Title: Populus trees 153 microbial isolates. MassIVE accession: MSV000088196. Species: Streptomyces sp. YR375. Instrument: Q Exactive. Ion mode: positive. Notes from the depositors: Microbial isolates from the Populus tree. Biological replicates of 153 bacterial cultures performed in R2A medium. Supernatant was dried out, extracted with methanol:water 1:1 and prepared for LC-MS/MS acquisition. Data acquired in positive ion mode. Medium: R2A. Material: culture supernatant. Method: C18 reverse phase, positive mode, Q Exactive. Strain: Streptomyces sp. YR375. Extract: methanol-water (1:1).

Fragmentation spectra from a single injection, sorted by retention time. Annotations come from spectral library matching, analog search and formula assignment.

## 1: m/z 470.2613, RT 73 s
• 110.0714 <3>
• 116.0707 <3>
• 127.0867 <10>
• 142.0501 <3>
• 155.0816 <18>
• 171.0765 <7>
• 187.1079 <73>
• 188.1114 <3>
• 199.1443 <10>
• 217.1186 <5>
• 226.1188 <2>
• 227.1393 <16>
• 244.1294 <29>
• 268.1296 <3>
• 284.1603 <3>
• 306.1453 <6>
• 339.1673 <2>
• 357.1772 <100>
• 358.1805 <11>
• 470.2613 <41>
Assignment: Likely formula C21H35N5O7 ([M+H]+, ion C21H36N5O7+).
Annotated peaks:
  m/z 470.2613 C21H36N5O7+ (precursor)
  m/z 357.1772 C15H25N4O6+
  m/z 306.1453 C15H20N3O4+
  m/z 244.1294 C10H18N3O4+
  m/z 227.1393 C11H19N2O3+
  m/z 217.1186 C9H17N2O4+
  m/z 199.1443 C10H19N2O2+
  m/z 187.1079 C8H15N2O3+
  m/z 171.0765 C7H11N2O3+
  m/z 155.0816 C7H11N2O2+
  m/z 127.0867 C6H11N2O+

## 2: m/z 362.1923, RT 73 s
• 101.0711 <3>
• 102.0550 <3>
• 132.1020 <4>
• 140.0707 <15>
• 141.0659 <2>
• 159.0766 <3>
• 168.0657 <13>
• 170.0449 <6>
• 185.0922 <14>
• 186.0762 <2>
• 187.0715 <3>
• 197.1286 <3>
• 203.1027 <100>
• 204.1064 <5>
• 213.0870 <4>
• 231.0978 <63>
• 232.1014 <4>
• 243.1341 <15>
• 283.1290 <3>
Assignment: Likely formula C15H27N3O7 ([M+H]+, ion C15H28N3O7+).
Annotated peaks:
  m/z 243.1341 C11H19N2O4+
  m/z 231.0978 C9H15N2O5+
  m/z 203.1027 C8H15N2O4+
  m/z 185.0922 C8H13N2O3+
  m/z 170.0449 C7H8NO4+
  m/z 168.0657 C8H10NO3+
  m/z 140.0707 C7H10NO2+
  m/z 132.1020 C6H14NO2+

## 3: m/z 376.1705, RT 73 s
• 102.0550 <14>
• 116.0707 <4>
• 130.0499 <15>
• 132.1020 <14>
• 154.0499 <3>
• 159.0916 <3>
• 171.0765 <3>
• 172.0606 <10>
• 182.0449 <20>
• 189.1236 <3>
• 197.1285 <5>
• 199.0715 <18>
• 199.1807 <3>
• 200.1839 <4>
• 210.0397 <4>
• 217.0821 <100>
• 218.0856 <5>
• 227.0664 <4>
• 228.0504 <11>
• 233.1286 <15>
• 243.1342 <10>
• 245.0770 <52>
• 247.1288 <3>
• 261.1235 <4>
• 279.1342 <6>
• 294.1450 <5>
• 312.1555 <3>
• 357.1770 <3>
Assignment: Likely formula C15H25N3O8 ([M+H]+, ion C15H26N3O8+).
Annotated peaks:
  m/z 294.1450 C14H20N3O4+ (loss of CH6O4)
  m/z 279.1342 C14H19N2O4+ (loss of CH7NO4)
  m/z 261.1235 C14H17N2O3+
  m/z 245.0770 C9H13N2O6+
  m/z 243.1342 C11H19N2O4+
  m/z 233.1286 C13H17N2O2+
  m/z 228.0504 C9H10NO6+
  m/z 227.0664 C9H11N2O5+
  m/z 217.0821 C8H13N2O5+
  m/z 199.0715 C8H11N2O4+
  m/z 197.1285 C10H17N2O2+
  m/z 182.0449 C8H8NO4+
  m/z 172.0606 C7H10NO4+
  m/z 132.1020 C6H14NO2+
  m/z 130.0499 C5H8NO3+
  m/z 102.0550 C4H8NO2+

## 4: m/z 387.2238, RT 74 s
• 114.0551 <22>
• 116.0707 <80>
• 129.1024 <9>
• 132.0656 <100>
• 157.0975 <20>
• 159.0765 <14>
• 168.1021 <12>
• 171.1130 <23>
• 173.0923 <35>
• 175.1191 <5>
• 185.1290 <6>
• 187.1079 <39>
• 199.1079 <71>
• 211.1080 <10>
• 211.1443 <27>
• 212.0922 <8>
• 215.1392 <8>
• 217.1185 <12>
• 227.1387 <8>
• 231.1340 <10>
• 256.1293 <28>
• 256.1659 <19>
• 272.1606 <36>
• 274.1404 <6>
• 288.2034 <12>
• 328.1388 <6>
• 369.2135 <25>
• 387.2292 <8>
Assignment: Likely formula C17H30N4O6 ([M+H]+, ion C17H31N4O6+).
Annotated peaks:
  m/z 369.2135 C17H29N4O5+ (loss of H2O)
  m/z 274.1404 C11H20N3O5+
  m/z 272.1606 C12H22N3O4+
  m/z 256.1659 C12H22N3O3+
  m/z 256.1293 C11H18N3O4+
  m/z 231.1340 C10H19N2O4+
  m/z 227.1387 C11H19N2O3+
  m/z 217.1185 C9H17N2O4+
  m/z 215.1392 C10H19N2O3+
  m/z 212.0922 C10H14NO4+
  m/z 211.1443 C11H19N2O2+
  m/z 211.1080 C10H15N2O3+
  m/z 199.1079 C9H15N2O3+
  m/z 187.1079 C8H15N2O3+
  m/z 185.1290 C9H17N2O2+
  m/z 175.1191 C6H15N4O2+
  m/z 173.0923 C7H13N2O3+
  m/z 171.1130 C8H15N2O2+
  m/z 168.1021 C9H14NO2+
  m/z 159.0765 C6H11N2O3+
  m/z 157.0975 C7H13N2O2+
  m/z 132.0656 C5H10NO3+
  m/z 129.1024 C6H13N2O+
  m/z 116.0707 C5H10NO2+
  m/z 114.0551 C5H8NO2+

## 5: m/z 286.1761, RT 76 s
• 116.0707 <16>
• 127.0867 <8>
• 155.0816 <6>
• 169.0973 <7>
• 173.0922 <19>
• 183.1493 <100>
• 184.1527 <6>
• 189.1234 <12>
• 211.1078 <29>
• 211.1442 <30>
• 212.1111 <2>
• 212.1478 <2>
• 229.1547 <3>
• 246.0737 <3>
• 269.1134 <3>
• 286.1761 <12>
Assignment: Likely formula C13H23N3O4 ([M+H]+, ion C13H24N3O4+).
Annotated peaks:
  m/z 286.1761 C13H24N3O4+ (precursor)
  m/z 211.1442 C11H19N2O2+ (loss of C2H5NO2)
  m/z 211.1078 C10H15N2O3+ (loss of C3H9NO)
  m/z 189.1234 C8H17N2O3+ (loss of C5H7NO)
  m/z 183.1493 C10H19N2O+
  m/z 173.0922 C7H13N2O3+
  m/z 169.0973 C8H13N2O2+
  m/z 155.0816 C7H11N2O2+
  m/z 127.0867 C6H11N2O+
  m/z 116.0707 C5H10NO2+

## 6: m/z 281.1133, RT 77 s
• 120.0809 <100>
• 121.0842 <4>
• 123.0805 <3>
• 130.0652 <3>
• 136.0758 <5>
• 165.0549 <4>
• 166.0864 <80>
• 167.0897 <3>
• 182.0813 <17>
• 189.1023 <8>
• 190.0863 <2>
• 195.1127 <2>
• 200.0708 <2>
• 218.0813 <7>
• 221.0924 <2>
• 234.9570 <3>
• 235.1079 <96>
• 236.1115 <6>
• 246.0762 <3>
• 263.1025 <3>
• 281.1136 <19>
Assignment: Formula C13H16N2O5, ion [M+H]+. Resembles Asp-Phe (NC(CC(=O)O)C(O)=NC(Cc1ccccc1)C(=O)O) but not peak for peak; possibly an isomer. Belongs to Organic acids and derivatives > Carboxylic acids and derivatives.
Annotated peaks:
  m/z 281.1136 C13H17N2O5+ (precursor)
  m/z 246.0762 C13H12NO4+ (loss of H2O + NH3)
  m/z 235.1079 C12H15N2O3+ (loss of CH2O2)
  m/z 221.0924 C11H13N2O3+ (loss of C2H4O2)
  m/z 200.0708 C12H10NO2+ (loss of CH7NO3)
  m/z 166.0864 C9H12NO2+
  m/z 130.0652 C9H8N+
  m/z 120.0809 C8H10N+

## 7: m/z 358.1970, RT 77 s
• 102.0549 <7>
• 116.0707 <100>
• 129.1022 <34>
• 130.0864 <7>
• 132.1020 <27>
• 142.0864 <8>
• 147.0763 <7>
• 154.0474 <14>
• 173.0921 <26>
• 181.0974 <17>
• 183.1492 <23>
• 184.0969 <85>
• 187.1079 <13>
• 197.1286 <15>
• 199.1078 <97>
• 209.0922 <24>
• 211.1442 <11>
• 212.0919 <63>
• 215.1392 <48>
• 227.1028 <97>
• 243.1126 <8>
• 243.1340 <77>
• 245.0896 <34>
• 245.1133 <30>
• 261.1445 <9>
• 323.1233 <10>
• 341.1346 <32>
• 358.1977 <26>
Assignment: Likely formula C16H27N3O6 ([M+H]+, ion C16H28N3O6+).
Annotated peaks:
  m/z 358.1977 C16H28N3O6+ (precursor)
  m/z 261.1445 C11H21N2O5+ (loss of C5H7NO)
  m/z 245.1133 C10H17N2O5+
  m/z 245.0896 C10H15NO6+•
  m/z 243.1340 C11H19N2O4+
  m/z 243.1126 C14H15N2O2+
  m/z 227.1028 C10H15N2O4+
  m/z 215.1392 C10H19N2O3+
  m/z 212.0919 C10H14NO4+
  m/z 211.1442 C11H19N2O2+
  m/z 209.0922 C10H13N2O3+
  m/z 199.1078 C9H15N2O3+
  m/z 197.1286 C10H17N2O2+
  m/z 187.1079 C8H15N2O3+
  m/z 184.0969 C9H14NO3+
  m/z 183.1492 C10H19N2O+
  m/z 181.0974 C9H13N2O2+
  m/z 173.0921 C7H13N2O3+
  m/z 147.0763 C5H11N2O3+
  m/z 142.0864 C7H12NO2+
  m/z 132.1020 C6H14NO2+
  m/z 130.0864 C6H12NO2+
  m/z 129.1022 C6H13N2O+
  m/z 116.0707 C5H10NO2+
  m/z 102.0549 C4H8NO2+

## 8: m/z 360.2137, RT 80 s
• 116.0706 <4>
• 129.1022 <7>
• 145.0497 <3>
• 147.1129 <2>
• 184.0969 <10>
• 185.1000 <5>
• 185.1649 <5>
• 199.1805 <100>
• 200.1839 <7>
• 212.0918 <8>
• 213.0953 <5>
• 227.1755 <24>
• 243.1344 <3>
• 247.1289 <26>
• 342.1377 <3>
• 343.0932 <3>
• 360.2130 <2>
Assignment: Likely formula C16H29N3O6 ([M+H]+, ion C16H30N3O6+).
Annotated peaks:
  m/z 360.2130 C16H30N3O6+ (precursor)
  m/z 247.1289 C10H19N2O5+
  m/z 227.1755 C12H23N2O2+
  m/z 212.0918 C10H14NO4+
  m/z 199.1805 C11H23N2O+
  m/z 185.1649 C10H21N2O+
  m/z 184.0969 C9H14NO3+
  m/z 129.1022 C6H13N2O+
  m/z 116.0706 C5H10NO2+

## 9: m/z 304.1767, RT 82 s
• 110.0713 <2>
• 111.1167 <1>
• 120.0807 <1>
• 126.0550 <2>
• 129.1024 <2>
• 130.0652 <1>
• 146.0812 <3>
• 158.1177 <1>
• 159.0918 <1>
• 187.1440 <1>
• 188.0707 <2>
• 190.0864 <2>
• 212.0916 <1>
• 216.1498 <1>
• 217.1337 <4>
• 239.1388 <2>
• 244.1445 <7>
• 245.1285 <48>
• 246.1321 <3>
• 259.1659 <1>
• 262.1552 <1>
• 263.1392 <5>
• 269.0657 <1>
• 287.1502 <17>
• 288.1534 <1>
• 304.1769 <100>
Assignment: Likely formula C15H21N5O2 ([M+H]+, ion C15H22N5O2+).
Structure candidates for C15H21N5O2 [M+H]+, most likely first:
  N=C(N)NCCCC1NC(=O)C(Cc2ccccc2)NC1=O (0.46)
  other (0.54)
Annotated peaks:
  m/z 304.1769 C15H22N5O2+ (precursor)
  m/z 287.1502 C15H19N4O2+ (loss of NH3)
  m/z 245.1285 C14H17N2O2+ (loss of CH5N3)
  m/z 244.1445 C14H18N3O+ (loss of CH4N2O)
  m/z 217.1337 C13H17N2O+ (loss of C2H5N3O)

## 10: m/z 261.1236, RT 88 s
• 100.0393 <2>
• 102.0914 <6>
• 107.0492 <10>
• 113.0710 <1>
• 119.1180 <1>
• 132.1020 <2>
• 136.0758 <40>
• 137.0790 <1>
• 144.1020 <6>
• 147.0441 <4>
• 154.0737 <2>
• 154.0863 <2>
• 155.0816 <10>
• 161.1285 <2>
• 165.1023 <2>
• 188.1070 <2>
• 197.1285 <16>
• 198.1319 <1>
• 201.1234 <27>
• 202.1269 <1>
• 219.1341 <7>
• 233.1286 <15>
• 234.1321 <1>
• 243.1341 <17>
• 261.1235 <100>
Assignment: cyclo(tyrosyl-prolyl), O=C1NC(Cc2ccc(O)cc2)C(=O)N2CCCC12 or a close isomer (C14H16N2O3, [M+H]+). Class: Carboxylic acids and derivatives.
Structure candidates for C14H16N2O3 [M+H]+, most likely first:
  cyclo(tyrosyl-prolyl), O=C1NC(Cc2ccc(O)cc2)C(=O)N2CCCC12 (0.50)
  other (0.50)
Annotated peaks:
  m/z 261.1235 C14H17N2O3+ (precursor)
  m/z 233.1286 C13H17N2O2+ (loss of CO)
  m/z 188.1070 C12H14NO+ (loss of C2H3NO2)
  m/z 165.1023 C9H13N2O+ (loss of C5H4O2)
  m/z 155.0816 C7H11N2O2+
  m/z 154.0863 C8H12NO2+
  m/z 147.0441 C9H7O2+
  m/z 136.0758 C8H10NO+
  m/z 107.0492 C7H7O+
  m/z 102.0914 C5H12NO+

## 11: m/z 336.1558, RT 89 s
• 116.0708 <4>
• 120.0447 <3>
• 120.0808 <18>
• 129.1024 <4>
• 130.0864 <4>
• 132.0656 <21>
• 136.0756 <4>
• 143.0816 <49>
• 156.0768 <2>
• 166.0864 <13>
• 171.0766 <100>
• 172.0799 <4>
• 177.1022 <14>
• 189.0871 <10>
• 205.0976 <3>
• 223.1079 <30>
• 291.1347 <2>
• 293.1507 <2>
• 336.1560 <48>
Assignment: Likely formula C16H21N3O5 ([M+H]+, ion C16H22N3O5+). Class: Carboxylic acids and derivatives.
Structure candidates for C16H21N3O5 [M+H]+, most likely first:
  O=C(CNC(=O)C1CC(O)CN1)NC(Cc1ccccc1)C(=O)O (in silico) (0.19)
  other (0.81)
Annotated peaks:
  m/z 336.1560 C16H22N3O5+ (precursor)
  m/z 223.1079 C11H15N2O3+
  m/z 189.0871 C7H13N2O4+
  m/z 177.1022 C10H13N2O+
  m/z 171.0766 C7H11N2O3+
  m/z 166.0864 C9H12NO2+
  m/z 143.0816 C6H11N2O2+
  m/z 136.0756 C8H10NO+
  m/z 132.0656 C5H10NO3+
  m/z 120.0808 C8H10N+

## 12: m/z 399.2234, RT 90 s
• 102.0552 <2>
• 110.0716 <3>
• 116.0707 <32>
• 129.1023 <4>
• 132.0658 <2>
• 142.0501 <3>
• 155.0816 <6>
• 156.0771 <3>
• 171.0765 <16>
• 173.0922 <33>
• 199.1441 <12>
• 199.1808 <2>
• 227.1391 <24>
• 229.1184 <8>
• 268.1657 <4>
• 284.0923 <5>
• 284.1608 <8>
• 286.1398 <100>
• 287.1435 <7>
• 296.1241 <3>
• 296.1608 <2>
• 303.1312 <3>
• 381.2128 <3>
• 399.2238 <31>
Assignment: Likely formula C18H30N4O6 ([M+H]+, ion C18H31N4O6+). Class: Carboxylic acids and derivatives.
Annotated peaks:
  m/z 399.2238 C18H31N4O6+ (precursor)
  m/z 286.1398 C12H20N3O5+
  m/z 284.1608 C13H22N3O4+
  m/z 268.1657 C13H22N3O3+
  m/z 229.1184 C10H17N2O4+
  m/z 227.1391 C11H19N2O3+
  m/z 199.1441 C10H19N2O2+
  m/z 173.0922 C7H13N2O3+
  m/z 171.0765 C7H11N2O3+
  m/z 155.0816 C7H11N2O2+
  m/z 116.0707 C5H10NO2+

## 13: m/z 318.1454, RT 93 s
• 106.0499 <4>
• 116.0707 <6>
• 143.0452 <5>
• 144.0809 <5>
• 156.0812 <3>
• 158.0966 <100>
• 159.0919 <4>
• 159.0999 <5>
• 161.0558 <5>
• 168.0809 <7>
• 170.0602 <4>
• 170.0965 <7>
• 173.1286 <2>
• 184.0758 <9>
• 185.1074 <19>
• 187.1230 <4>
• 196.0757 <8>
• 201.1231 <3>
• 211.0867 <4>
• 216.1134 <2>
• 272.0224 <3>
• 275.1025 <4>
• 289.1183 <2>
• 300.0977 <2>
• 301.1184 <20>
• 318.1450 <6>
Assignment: Likely formula C16H19N3O4 ([M+H]+, ion C16H20N3O4+). Class: Harmala alkaloids.
Structure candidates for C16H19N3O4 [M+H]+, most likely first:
  CC1NC(C(=O)NC(CO)C(=O)O)Cc2c1[nH]c1ccccc21 (in silico) (0.14)
  other (0.86)
Annotated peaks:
  m/z 318.1450 C16H20N3O4+ (precursor)
  m/z 301.1184 C16H17N2O4+ (loss of NH3)
  m/z 275.1025 C14H15N2O4+ (loss of C2H5N)
  m/z 196.0757 C13H10NO+
  m/z 185.1074 C12H13N2+
  m/z 184.0758 C12H10NO+
  m/z 170.0965 C12H12N+
  m/z 168.0809 C12H10N+
  m/z 161.0558 C5H9N2O4+
  m/z 159.0919 C10H11N2+
  m/z 158.0966 C11H12N+
  m/z 144.0809 C10H10N+
  m/z 143.0452 C5H7N2O3+
  m/z 116.0707 C5H10NO2+

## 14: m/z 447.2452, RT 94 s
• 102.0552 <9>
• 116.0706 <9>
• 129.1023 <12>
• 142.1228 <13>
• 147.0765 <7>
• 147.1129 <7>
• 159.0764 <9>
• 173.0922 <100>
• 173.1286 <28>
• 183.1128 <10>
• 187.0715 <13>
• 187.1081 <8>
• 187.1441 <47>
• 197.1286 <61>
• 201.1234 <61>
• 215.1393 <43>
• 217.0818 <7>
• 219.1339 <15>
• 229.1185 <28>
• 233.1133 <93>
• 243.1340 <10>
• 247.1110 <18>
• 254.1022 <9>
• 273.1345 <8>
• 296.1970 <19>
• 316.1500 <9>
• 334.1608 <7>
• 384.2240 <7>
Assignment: Likely formula C19H34N4O8 ([M+H]+, ion C19H35N4O8+).
Annotated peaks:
  m/z 334.1608 C13H24N3O7+
  m/z 316.1500 C13H22N3O6+
  m/z 296.1970 C15H26N3O3+
  m/z 273.1345 C13H21O6+
  m/z 254.1022 C12H16NO5+
  m/z 243.1340 C11H19N2O4+
  m/z 233.1133 C9H17N2O5+
  m/z 229.1185 C10H17N2O4+
  m/z 219.1339 C9H19N2O4+
  m/z 217.0818 C8H13N2O5+
  m/z 215.1393 C10H19N2O3+
  m/z 201.1234 C9H17N2O3+
  m/z 197.1286 C10H17N2O2+
  m/z 187.1441 C9H19N2O2+
  m/z 187.1081 C8H15N2O3+
  m/z 187.0715 C7H11N2O4+
  m/z 183.1128 C9H15N2O2+
  m/z 173.1286 C8H17N2O2+
  m/z 173.0922 C7H13N2O3+
  m/z 159.0764 C6H11N2O3+
  m/z 147.1129 C6H15N2O2+
  m/z 147.0765 C5H11N2O3+
  m/z 142.1228 C8H16NO+
  m/z 129.1023 C6H13N2O+
  m/z 116.0706 C5H10NO2+
  m/z 102.0552 C4H8NO2+

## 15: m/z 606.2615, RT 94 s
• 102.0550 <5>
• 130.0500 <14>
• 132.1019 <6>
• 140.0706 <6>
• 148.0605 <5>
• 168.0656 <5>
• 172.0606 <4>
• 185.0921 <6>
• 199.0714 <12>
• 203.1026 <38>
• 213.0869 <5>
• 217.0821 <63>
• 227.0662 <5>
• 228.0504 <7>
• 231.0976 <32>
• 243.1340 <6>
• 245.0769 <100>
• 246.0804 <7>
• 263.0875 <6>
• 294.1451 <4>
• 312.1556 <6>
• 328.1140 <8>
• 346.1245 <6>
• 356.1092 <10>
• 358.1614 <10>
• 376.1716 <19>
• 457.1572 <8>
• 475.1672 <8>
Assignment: Likely formula C24H39N5O13 ([M+H]+, ion C24H40N5O13+).
Annotated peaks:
  m/z 475.1672 C18H27N4O11+
  m/z 457.1572 C18H25N4O10+
  m/z 376.1716 C15H26N3O8+
  m/z 358.1614 C15H24N3O7+
  m/z 356.1092 C14H18N3O8+
  m/z 346.1245 C13H20N3O8+
  m/z 328.1140 C13H18N3O7+
  m/z 312.1556 C14H22N3O5+
  m/z 294.1451 C14H20N3O4+
  m/z 263.0875 C9H15N2O7+
  m/z 245.0769 C9H13N2O6+
  m/z 243.1340 C11H19N2O4+
  m/z 231.0976 C9H15N2O5+
  m/z 228.0504 C9H10NO6+
  m/z 227.0662 C9H11N2O5+
  m/z 217.0821 C8H13N2O5+
  m/z 213.0869 C9H13N2O4+
  m/z 203.1026 C8H15N2O4+
  m/z 199.0714 C8H11N2O4+
  m/z 185.0921 C8H13N2O3+
  m/z 172.0606 C7H10NO4+
  m/z 168.0656 C8H10NO3+
  m/z 148.0605 C5H10NO4+
  m/z 140.0706 C7H10NO2+
  m/z 132.1019 C6H14NO2+
  m/z 130.0500 C5H8NO3+
  m/z 102.0550 C4H8NO2+

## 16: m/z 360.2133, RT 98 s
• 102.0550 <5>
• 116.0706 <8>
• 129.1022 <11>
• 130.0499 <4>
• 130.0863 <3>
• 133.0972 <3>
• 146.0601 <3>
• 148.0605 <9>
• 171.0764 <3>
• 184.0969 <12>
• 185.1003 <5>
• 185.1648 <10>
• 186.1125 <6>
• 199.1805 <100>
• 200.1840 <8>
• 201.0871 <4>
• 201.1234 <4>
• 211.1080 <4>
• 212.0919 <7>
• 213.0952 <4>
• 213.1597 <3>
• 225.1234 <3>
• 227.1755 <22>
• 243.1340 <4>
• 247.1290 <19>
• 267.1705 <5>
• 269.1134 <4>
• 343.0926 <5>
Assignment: Likely formula C16H29N3O6 ([M+H]+, ion C16H30N3O6+).
Annotated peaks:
  m/z 267.1705 C14H23N2O3+ (loss of C2H7NO3)
  m/z 247.1290 C10H19N2O5+
  m/z 243.1340 C11H19N2O4+
  m/z 227.1755 C12H23N2O2+
  m/z 212.0919 C10H14NO4+
  m/z 201.0871 C8H13N2O4+
  m/z 199.1805 C11H23N2O+
  m/z 186.1125 C9H16NO3+
  m/z 185.1648 C10H21N2O+
  m/z 184.0969 C9H14NO3+
  m/z 148.0605 C5H10NO4+
  m/z 129.1022 C6H13N2O+
  m/z 116.0706 C5H10NO2+
  m/z 102.0550 C4H8NO2+

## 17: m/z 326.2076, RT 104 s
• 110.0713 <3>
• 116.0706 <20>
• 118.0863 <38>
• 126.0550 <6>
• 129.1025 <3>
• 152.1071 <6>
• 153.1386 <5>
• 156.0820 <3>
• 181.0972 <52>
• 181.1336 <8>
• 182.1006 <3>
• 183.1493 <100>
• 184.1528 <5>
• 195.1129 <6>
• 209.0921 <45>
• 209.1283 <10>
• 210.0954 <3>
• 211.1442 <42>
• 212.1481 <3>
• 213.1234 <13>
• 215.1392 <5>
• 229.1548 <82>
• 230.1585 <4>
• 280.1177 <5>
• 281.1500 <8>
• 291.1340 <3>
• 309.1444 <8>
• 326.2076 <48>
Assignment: Likely formula C16H27N3O4 ([M+H]+, ion C16H28N3O4+). Class: Polypeptides.
Structure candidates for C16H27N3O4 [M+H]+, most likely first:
  Pro-Pro-Ile, CCC(C)C(NC(=O)C1CCCN1C(=O)C1CCCN1)C(=O)O (0.20)
  Pro-Pro-Leu, CC(C)CC(NC(=O)C1CCCN1C(=O)C1CCCN1)C(=O)O (0.08)
  other (0.72)
Annotated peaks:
  m/z 326.2076 C16H28N3O4+ (precursor)
  m/z 281.1500 C14H21N2O4+ (loss of C2H7N)
  m/z 229.1548 C11H21N2O3+ (loss of C5H7NO)
  m/z 215.1392 C10H19N2O3+
  m/z 213.1234 C10H17N2O3+
  m/z 211.1442 C11H19N2O2+
  m/z 209.1283 C11H17N2O2+
  m/z 209.0921 C10H13N2O3+
  m/z 195.1129 C10H15N2O2+
  m/z 183.1493 C10H19N2O+
  m/z 181.1336 C10H17N2O+
  m/z 181.0972 C9H13N2O2+
  m/z 153.1386 C9H17N2+
  m/z 152.1071 C9H14NO+
  m/z 126.0550 C6H8NO2+
  m/z 118.0863 C5H12NO2+
  m/z 116.0706 C5H10NO2+

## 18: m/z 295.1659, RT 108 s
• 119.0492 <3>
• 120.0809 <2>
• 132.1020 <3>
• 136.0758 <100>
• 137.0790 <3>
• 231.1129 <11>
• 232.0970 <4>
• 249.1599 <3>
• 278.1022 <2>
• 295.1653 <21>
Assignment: [M+H]+, C15H22N2O4, CC(C)CC(NC(=O)C(N)Cc1ccc(O)cc1)C(=O)O, H-Tyr-Leu-OH [level 2] Could also be H-Tyr-Ile-OH (CCC(C)C(NC(=O)C(N)Cc1ccc(O)cc1)C(=O)O). (Carboxylic acids and derivatives).
Annotated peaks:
  m/z 295.1653 C15H23N2O4+ (precursor)
  m/z 249.1599 C14H21N2O2+ (loss of CH2O2)
  m/z 136.0758 C8H10NO+
  m/z 132.1020 C6H14NO2+
  m/z 119.0492 C8H7O+

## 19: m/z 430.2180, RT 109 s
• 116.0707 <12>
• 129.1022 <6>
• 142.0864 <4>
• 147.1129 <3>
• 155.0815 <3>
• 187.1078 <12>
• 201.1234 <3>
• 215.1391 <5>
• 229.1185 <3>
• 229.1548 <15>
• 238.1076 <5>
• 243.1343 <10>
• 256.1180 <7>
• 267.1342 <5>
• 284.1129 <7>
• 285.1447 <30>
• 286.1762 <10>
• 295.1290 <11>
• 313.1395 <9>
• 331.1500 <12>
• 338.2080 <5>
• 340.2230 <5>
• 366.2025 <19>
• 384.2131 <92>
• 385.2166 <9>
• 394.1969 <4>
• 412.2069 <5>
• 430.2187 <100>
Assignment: Likely formula C19H31N3O8 ([M+H]+, ion C19H32N3O8+). Class: Carboxylic acids and derivatives.
Annotated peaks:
  m/z 430.2187 C19H32N3O8+ (precursor)
  m/z 412.2069 C19H30N3O7+ (loss of H2O)
  m/z 394.1969 C19H28N3O6+ (loss of 2 H2O)
  m/z 384.2131 C18H30N3O6+ (loss of CH2O2)
  m/z 366.2025 C18H28N3O5+ (loss of CH2O2 + H2O)
  m/z 340.2230 C17H30N3O4+ (loss of C2H2O4)
  m/z 338.2080 C17H28N3O4+ (loss of C2H4O4)
  m/z 331.1500 C14H23N2O7+ (loss of C5H9NO)
  m/z 313.1395 C14H21N2O6+
  m/z 295.1290 C14H19N2O5+
  m/z 286.1762 C13H24N3O4+
  m/z 285.1447 C13H21N2O5+
  m/z 284.1129 C13H18NO6+
  m/z 267.1342 C13H19N2O4+
  m/z 256.1180 C12H18NO5+
  m/z 243.1343 C11H19N2O4+
  m/z 238.1076 C12H16NO4+
  m/z 229.1548 C11H21N2O3+
  m/z 215.1391 C10H19N2O3+
  m/z 187.1078 C8H15N2O3+
  m/z 142.0864 C7H12NO2+
  m/z 129.1022 C6H13N2O+
  m/z 116.0707 C5H10NO2+

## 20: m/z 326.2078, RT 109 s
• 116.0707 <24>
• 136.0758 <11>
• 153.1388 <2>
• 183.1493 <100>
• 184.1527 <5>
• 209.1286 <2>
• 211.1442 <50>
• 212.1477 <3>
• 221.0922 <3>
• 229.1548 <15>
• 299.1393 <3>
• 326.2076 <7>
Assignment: Likely formula C16H27N3O4 ([M+H]+, ion C16H28N3O4+).
Annotated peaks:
  m/z 326.2076 C16H28N3O4+ (precursor)
  m/z 229.1548 C11H21N2O3+ (loss of C5H7NO)
  m/z 211.1442 C11H19N2O2+
  m/z 183.1493 C10H19N2O+
  m/z 136.0758 C8H10NO+
  m/z 116.0707 C5H10NO2+
